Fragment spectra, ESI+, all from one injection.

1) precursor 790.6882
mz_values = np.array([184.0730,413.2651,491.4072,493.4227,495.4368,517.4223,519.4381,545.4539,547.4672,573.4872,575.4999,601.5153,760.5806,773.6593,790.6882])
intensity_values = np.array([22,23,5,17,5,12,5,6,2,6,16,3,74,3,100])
assignment = ["","C26H37O4+","C31H55O4+","C31H57O4+","C31H59O4+","C33H57O4+","C33H59O4+","C35H61O4+","","C37H65O4+","C37H67O4+","C39H69O4+","","C49H89O6+ loss of NH3","C49H92NO6+ precursor"]
triacylglycerol; TG 46:3; C49H88O6; [M+NH4]+. Eluted at 9.7 min.

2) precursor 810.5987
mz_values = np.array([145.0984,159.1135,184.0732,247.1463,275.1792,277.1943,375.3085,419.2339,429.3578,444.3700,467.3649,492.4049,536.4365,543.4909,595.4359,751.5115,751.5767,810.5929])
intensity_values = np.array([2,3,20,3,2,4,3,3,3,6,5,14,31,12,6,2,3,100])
assignment = ["","","C5H15NO4P+","","","","C21H43O5+","","C25H49O5+","C25H50NO5+","C28H52O3P+","C30H54NO4+","","C33H68O3P+","C31H64O8P+","","","C46H85NO8P+ precursor"]
phosphatidylcholine; PC 38:4; C46H84NO8P; [M+H]+. Sum composition; the individual chains are not resolved. Eluted at 9.7 min.

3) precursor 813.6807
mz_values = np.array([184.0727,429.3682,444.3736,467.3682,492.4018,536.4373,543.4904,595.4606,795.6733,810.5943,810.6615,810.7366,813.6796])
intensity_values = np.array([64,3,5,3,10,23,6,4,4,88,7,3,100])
assignment = ["C5H15NO4P+","","","","","","C33H68O3P+","","C47H92N2O5P+ loss of H2O","","","","C47H94N2O6P+ precursor"]
Lipid: SM 42:2;O2 (C47H93N2O6P, [M+H]+). Sum composition; the individual chains are not resolved. Eluted at 9.7 min.

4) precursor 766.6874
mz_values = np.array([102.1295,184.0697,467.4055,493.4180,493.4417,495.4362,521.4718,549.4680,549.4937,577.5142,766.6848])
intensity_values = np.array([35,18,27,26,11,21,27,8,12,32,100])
No confident match or formula. Eluted at 9.9 min.

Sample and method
Organism: Homo sapiens
Material: plasma
Title: Metabolomics Workbench ST000668 - GNPS - Diet manipulation on the lipidome
MassIVE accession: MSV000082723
